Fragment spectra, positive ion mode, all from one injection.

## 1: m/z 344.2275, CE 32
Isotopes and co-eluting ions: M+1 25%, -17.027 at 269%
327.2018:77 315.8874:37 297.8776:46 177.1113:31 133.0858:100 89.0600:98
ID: [M+NH4]+ of C14H30O8: heptaethylene glycol, OCCOCCOCCOCCOCCOCCOCCO. Class: Organooxygen compounds. Observed at 388 s.
Annotated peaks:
m/z 89.0600 C4H9O2+ (piece *CCOCCO)
m/z 133.0858 C6H13O3+ (piece *CCOCCOCCO)
m/z 177.1113 C8H17O4+ (piece *CCOCCOCCOCCO)
m/z 327.2018 C14H31O8+ loss of NH3
Ranked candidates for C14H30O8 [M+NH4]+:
92% heptaethylene glycol, OCCOCCOCCOCCOCCOCCOCCO
8% not listed

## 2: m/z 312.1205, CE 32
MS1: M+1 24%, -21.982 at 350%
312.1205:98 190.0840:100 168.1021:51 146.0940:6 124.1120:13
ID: [M+Na]+ of C16H19NO4: Benzoylecgonine, CN1C2CCC1C(C(=O)O)C(OC(=O)c1ccccc1)C2. Class: Benzene and substituted derivatives. Observed at 391 s.
Annotated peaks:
m/z 124.1120 C8H14N+
m/z 146.0940 C8H13NNa+
m/z 168.1021 C9H14NO2+ (piece *C1CC2CCC(C1C(=O)O)N2C)
m/z 190.0840 C9H13NNaO2+
m/z 312.1205 precursor
Ranked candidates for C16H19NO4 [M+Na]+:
93% Benzoylecgonine, CN1C2CCC1C(C(=O)O)C(OC(=O)c1ccccc1)C2
7% not listed

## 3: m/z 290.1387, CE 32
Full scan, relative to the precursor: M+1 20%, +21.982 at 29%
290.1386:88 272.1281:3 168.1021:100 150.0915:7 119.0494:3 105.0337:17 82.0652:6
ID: Level 2: Benzoylecgonine | C16H19NO4 | [M+H]+ | C(=O)(OC1CC2CCC(C1C(=O)O)N2C)c1ccccc1 Regioisomers cannot be ruled out by MS2. Observed at 391 s.
Annotated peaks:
m/z 82.0652 C5H8N+
m/z 105.0337 C7H5O+ benzoyl
m/z 119.0494 C8H7O+
m/z 150.0915 C9H12NO+
m/z 168.1021 C9H14NO2+ (piece *C1CC2CCC(C1C(=O)O)N2C)
m/z 272.1281 C16H18NO3+ loss of H2O
m/z 290.1386 precursor

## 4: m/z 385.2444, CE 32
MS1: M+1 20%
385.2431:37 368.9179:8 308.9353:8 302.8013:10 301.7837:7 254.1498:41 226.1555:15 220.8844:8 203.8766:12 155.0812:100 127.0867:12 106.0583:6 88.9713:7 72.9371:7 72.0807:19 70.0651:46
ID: Likely formula C18H32N4O5 ([M+H]+, ion C18H33N4O5+). Observed at 393 s.
Annotated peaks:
m/z 70.0651 C4H8N+
m/z 72.0807 C4H10N+
m/z 127.0867 C6H11N2O+
m/z 155.0812 C7H11N2O2+
m/z 226.1555 C11H20N3O2+
m/z 254.1498 C12H20N3O3+
m/z 385.2431 precursor
Ranked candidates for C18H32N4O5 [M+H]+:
10% CC(C)CC(NC(=O)C(NC(=O)CNC(=O)C1CCCN1)C(C)C)C(=O)O (in silico)
7% CCC(C)C(NC(=O)C(NC(=O)CNC(=O)C1CCCN1)C(C)C)C(=O)O (in silico)
83% not listed

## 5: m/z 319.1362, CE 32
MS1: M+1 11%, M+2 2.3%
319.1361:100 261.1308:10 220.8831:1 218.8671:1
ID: Ion formula C12H24NaO8+; adduct and structure open. Observed at 351 s.
Annotated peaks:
m/z 261.1308 C10H22NaO6+ loss of C2H2O2
m/z 319.1361 precursor

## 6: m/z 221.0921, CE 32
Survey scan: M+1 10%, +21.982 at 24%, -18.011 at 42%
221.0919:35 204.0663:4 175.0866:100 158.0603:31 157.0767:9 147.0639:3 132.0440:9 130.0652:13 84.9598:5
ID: Likely formula C11H12N2O3 ([M+H]+, ion C11H13N2O3+). Observed at 269 s.
Annotated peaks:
m/z 130.0652 C9H8N+ loss of C2H5NO3
m/z 132.0440 C8H6NO+ loss of C3H7NO2
m/z 157.0767 C10H9N2+ loss of CH2O2 + H2O
m/z 158.0603 C10H8NO+ loss of CH5NO2
m/z 175.0866 C10H11N2O+ loss of CH2O2
m/z 204.0663 C11H10NO3+ loss of NH3
m/z 221.0919 precursor
Ranked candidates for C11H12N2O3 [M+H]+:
38% Oxindolylalanine, NC(CC1C(=O)Nc2ccccc21)C(=O)O
4% O=C(O)C1CC2c3ccccc3NOC2N1
4% 2-(3-amino-2-oxo-3,4-dihydro-1H-quinolin-4-yl)acetic acid, NC1C(=O)Nc2ccccc2C1CC(=O)O
3% O=C(O)C1CC2(O)c3ccccc3NC2N1
51% not listed

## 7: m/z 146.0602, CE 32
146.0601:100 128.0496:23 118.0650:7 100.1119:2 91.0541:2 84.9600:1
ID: Ion formula C9H8NO+; adduct and structure open. Observed at 390 s.
Annotated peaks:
m/z 91.0541 C7H7+ loss of C2HNO
m/z 118.0650 C8H8N+ loss of CO
m/z 128.0496 C9H6N+ loss of H2O
m/z 146.0601 precursor

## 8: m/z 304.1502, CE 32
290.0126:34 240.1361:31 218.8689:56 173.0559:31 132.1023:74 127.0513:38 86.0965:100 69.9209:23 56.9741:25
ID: Likely formula C12H21N3O6 ([M+H]+, ion C12H22N3O6+). Observed at 284 s.
Annotated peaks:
m/z 86.0965 C5H12N+
m/z 127.0513 C5H7N2O2+
m/z 132.1023 C6H14NO2+
m/z 173.0559 C6H9N2O4+
Ranked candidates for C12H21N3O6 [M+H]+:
7% Gly-Asp-Leu, CC(C)CC(NC(=O)C(CC(=O)O)NC(=O)CN)C(=O)O
7% Asp-Gly-Leu, CC(C)CC(NC(=O)CNC(=O)C(N)CC(=O)O)C(=O)O
3% Gly-Asp-Ile, CCC(C)C(NC(=O)C(CC(=O)O)NC(=O)CN)C(=O)O
3% Asp-Gly-Ile, CCC(C)C(NC(=O)CNC(=O)C(N)CC(=O)O)C(=O)O
80% not listed

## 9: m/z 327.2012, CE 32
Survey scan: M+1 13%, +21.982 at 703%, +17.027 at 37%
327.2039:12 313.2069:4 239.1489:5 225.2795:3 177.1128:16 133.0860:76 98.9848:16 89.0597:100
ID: Ion formula C14H31O8+; adduct and structure open. Class: Organooxygen compounds. Observed at 388 s.
Annotated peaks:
m/z 89.0597 C4H9O2+
m/z 133.0860 C6H13O3+
m/z 177.1128 C8H17O4+
m/z 239.1489 C10H23O6+ loss of C4H8O2
m/z 327.2039 precursor

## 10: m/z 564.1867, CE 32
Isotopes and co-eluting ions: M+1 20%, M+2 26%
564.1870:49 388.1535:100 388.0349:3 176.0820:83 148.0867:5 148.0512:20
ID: Likely formula C25H30ClN5O8 ([M+H]+, ion C25H31ClN5O8+). Class: Diazinanes. Observed at 304 s.
Annotated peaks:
m/z 148.0512 C7H6N3O+
m/z 148.0867 C8H10N3+
m/z 176.0820 C9H10N3O+
m/z 388.1535 C19H23ClN5O2+
m/z 564.1870 precursor
Ranked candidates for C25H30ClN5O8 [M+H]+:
21% O=C(O)C1OC(Oc2ccc(N3CCN(CCCn4nc5ccccn5c4=O)CC3)cc2Cl)C(O)C(O)C1O (in silico)
79% not listed

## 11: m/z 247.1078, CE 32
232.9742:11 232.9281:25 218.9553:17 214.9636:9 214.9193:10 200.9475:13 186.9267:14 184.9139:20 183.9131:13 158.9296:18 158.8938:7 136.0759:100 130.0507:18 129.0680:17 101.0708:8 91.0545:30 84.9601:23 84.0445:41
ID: Ion formula C13H15N2O3+; adduct and structure open. Observed at 342 s.
Annotated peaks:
m/z 84.0445 C4H6NO+
m/z 91.0545 C7H7+
m/z 101.0708 C4H9N2O+
m/z 130.0507 C5H8NO3+
m/z 136.0759 C8H10NO+
Ranked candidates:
23% Phenylacetylglutamine, NC(=O)CCC(NC(=O)Cc1ccccc1)C(=O)O as [M+H-H2O]+
6% Antineoplaston A10, O=C1CCC(NC(=O)Cc2ccccc2)C(=O)N1 as [M+H]+
71% not listed

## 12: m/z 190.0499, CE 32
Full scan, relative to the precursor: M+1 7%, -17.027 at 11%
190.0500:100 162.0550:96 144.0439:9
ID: Likely formula C10H7NO3 ([M+H]+, ion C10H8NO3+). Observed at 333 s.
Annotated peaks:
m/z 144.0439 C9H6NO+ loss of CH2O2
m/z 162.0550 C9H8NO2+ loss of CO
m/z 190.0500 precursor
Ranked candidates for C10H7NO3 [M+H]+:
30% Kynurenic acid, O=C(O)c1cc(=O)c2ccccc2[nH]1
6% 8-hydroxy-2-quinolinecarboxylic acid, O=C(O)c1ccc2cccc(O)c2n1
64% not listed

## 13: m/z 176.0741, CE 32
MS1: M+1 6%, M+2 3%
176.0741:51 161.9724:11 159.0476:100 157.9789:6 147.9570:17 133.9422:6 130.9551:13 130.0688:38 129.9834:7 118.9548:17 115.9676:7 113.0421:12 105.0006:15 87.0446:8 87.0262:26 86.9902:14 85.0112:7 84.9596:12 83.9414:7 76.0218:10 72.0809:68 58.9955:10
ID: Likely formula C7H13NO2S ([M+H]+, ion C7H14NO2S+). Observed at 279 s.
Annotated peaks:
m/z 58.9955 C2H3S+
m/z 72.0809 C4H10N+
m/z 76.0218 C2H6NS+
m/z 85.0112 C4H5S+ loss of C3H9NO2
m/z 86.9902 C3H3OS+ loss of C4H11NO
m/z 87.0262 C4H7S+ loss of C3H7NO2
m/z 87.0446 C4H7O2+ loss of C3H7NS
m/z 105.0006 C3H5O2S+ loss of C4H9N
m/z 113.0421 C6H9S+ loss of CH5NO2
m/z 130.0688 C6H12NS+ loss of CH2O2
m/z 159.0476 C7H11O2S+ loss of NH3
m/z 176.0741 precursor
Ranked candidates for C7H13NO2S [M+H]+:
6% 2-propyl-1,3-thiazolidine-4-carboxylic acid, CCCC1NC(C(=O)O)CS1
5% 2-propan-2-yl-1,3-thiazolidine-4-carboxylic acid, CC(C)C1NC(C(=O)O)CS1
89% not listed

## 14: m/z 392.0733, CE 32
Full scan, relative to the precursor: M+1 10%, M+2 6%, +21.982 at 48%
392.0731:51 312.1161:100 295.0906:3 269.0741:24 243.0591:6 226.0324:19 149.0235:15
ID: Likely formula C17H17N3O4S2 ([M+H]+, ion C17H18N3O4S2+). Observed at 319 s.
Annotated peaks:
m/z 149.0235 C8H5O3+
m/z 243.0591 C13H11N2OS+
m/z 269.0741 C15H13N2OS+
m/z 312.1161 C17H18N3OS+ loss of SO3
m/z 392.0731 precursor
Ranked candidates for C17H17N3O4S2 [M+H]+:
22% O=S(=O)(O)Oc1ccc2c(c1)Sc1ccccc1C(N1CCNCC1)=N2 (in silico)
78% not listed

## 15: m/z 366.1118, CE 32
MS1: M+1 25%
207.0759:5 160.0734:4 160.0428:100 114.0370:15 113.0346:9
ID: Likely formula C16H19N3O5S ([M+H]+, ion C16H20N3O5S+). Observed at 393 s.
Annotated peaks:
m/z 113.0346 C4H5N2O2+
m/z 114.0370 C5H8NS+
m/z 160.0428 C6H10NO2S+
m/z 207.0759 C10H11N2O3+
Ranked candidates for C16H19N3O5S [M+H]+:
18% amoxicillin diketopiperazine, CC1(C)SC(C2NC(=O)C(c3ccc(O)cc3)NC2=O)NC1C(=O)O
82% not listed

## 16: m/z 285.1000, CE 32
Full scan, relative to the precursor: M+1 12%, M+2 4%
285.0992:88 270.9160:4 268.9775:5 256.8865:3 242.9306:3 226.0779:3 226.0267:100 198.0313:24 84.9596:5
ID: Ion formula C14H18KN2O2+; adduct and structure open. Another ion of the same compound would help confirm this. Observed at 287 s.
Annotated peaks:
m/z 198.0313 C10H9KNO+ loss of C4H9NO
m/z 226.0267 C11H9KNO2+ loss of C3H9N
m/z 285.0992 precursor

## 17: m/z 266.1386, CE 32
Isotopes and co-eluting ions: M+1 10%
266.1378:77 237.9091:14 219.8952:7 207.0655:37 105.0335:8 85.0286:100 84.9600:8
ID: Ion formula C14H20NO4+; adduct and structure open. Observed at 316 s.
Annotated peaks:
m/z 85.0286 C4H5O2+
m/z 105.0335 C7H5O+
m/z 207.0655 C11H11O4+ loss of C3H9N
m/z 266.1378 precursor

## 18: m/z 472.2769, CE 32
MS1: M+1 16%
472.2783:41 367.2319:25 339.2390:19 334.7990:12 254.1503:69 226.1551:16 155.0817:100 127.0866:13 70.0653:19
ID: Likely formula C21H37N5O7 ([M+H]+, ion C21H38N5O7+). Class: Polypeptides. Observed at 360 s.
Annotated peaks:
m/z 70.0653 C4H8N+
m/z 127.0866 C6H11N2O+
m/z 155.0817 C7H11N2O2+
m/z 226.1551 C11H20N3O2+
m/z 254.1503 C12H20N3O3+
m/z 472.2783 precursor
Ranked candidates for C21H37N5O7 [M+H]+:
10% CCC(C)C(NC(=O)C(NC(=O)CNC(=O)C1CCCN1)C(C)C)C(=O)NC(CO)C(=O)O (in silico)
4% CC(C)CC(NC(=O)C(NC(=O)CNC(=O)C1CCCN1)C(C)C)C(=O)NC(CO)C(=O)O (in silico)
86% not listed

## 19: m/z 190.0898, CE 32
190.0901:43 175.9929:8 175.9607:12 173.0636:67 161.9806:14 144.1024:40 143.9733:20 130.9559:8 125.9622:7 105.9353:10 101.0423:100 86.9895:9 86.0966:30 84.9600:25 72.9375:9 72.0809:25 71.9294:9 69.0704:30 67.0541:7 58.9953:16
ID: Ion formula C8H16NO2S+; adduct and structure open. Observed at 367 s.
Annotated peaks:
m/z 58.9953 C2H3S+
m/z 67.0541 C5H7+
m/z 69.0704 C5H9+
m/z 72.0809 C4H10N+
m/z 86.0966 C5H12N+
m/z 86.9895 C3H3OS+
m/z 101.0423 C5H9S+ loss of C3H7NO2
m/z 144.1024 C7H14NO2+ loss of CH2S
m/z 173.0636 C8H13O2S+ loss of NH3
m/z 190.0901 precursor

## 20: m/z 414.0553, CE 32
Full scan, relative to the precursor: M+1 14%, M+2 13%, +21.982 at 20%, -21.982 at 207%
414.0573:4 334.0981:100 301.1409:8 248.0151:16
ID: Likely formula C17H17N3O4S2 ([M+Na]+, ion C17H17N3NaO4S2+). Another ion of the same compound would help confirm this. Observed at 319 s.
Annotated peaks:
m/z 334.0981 C17H17N3NaOS+ loss of SO3
m/z 414.0573 precursor

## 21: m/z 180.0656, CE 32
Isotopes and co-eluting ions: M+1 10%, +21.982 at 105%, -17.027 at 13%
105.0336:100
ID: Ion formula C9H10NO3+; adduct and structure open. Observed at 325 s.
Annotated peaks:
m/z 105.0336 C7H5O+ loss of C2H5NO2

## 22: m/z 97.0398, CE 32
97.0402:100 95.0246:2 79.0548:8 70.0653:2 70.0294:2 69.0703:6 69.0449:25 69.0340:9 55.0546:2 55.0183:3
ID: Likely formula C4H4N2O ([M+H]+, ion C4H5N2O+). Observed at 291 s.
Annotated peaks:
m/z 55.0183 C3H3O+ loss of CH2N2
m/z 69.0449 C3H5N2+ loss of CO
m/z 70.0294 C3H4NO+ loss of HCN
m/z 97.0402 precursor
Ranked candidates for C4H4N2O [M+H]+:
46% 1H-imidazole-5-carbaldehyde, O=Cc1cnc[nH]1
54% not listed

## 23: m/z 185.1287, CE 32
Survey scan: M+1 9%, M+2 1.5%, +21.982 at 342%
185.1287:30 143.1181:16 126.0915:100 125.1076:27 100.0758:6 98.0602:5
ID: Ion formula C9H17N2O2+; adduct and structure open. Class: Pyrrolidines. Observed at 275 s.
Annotated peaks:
m/z 98.0602 C5H8NO+ loss of C4H9NO
m/z 100.0758 C5H10NO+ loss of C4H7NO
m/z 125.1076 C7H13N2+ loss of C2H4O2
m/z 126.0915 C7H12NO+ loss of C2H5NO
m/z 143.1181 C7H15N2O+ loss of C2H2O
m/z 185.1287 precursor

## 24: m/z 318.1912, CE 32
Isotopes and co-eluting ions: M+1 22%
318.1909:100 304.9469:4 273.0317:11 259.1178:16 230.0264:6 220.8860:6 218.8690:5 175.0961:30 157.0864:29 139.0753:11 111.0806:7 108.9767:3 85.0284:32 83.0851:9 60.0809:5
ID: Lipid: CAR 8:1;O2 (C15H27NO6, [M+H]+). Observed at 341 s.
Annotated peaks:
m/z 60.0809 C3H10N+
m/z 83.0851 C6H11+
m/z 85.0284 C4H5O2+
m/z 108.9767 CHO6+
m/z 111.0806 C7H11O+
m/z 139.0753 C8H11O2+
m/z 157.0864 C8H13O3+
m/z 175.0961 C8H15O4+
m/z 259.1178 C12H19O6+ loss of C3H9N
m/z 318.1909 precursor

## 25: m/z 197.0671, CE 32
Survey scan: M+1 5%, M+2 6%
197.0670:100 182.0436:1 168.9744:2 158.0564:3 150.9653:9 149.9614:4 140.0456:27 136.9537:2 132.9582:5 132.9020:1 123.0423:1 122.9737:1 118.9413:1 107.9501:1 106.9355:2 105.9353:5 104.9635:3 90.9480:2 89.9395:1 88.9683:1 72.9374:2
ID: Likely formula C7H8N4O3 ([M+H]+, ion C7H9N4O3+). Observed at 289 s.
Annotated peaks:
m/z 140.0456 C5H6N3O2+ loss of C2H3NO
m/z 158.0564 C5H8N3O3+ loss of C2HN
m/z 197.0670 precursor
Ranked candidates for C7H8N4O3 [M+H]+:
44% 1,7-dimethyluric acid, Cn1c(=O)[nH]c2[nH]c(=O)n(C)c2c1=O
8% Cn1c(=O)c2c(ncn2C)n(O)c1=O (in silico)
48% not listed

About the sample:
Organism: Homo sapiens
Mass spectrometer: Thermo Q Exactive HF-X Orbitrap
Material: NIST SRM 1950 blood plasma
Run type: standard
This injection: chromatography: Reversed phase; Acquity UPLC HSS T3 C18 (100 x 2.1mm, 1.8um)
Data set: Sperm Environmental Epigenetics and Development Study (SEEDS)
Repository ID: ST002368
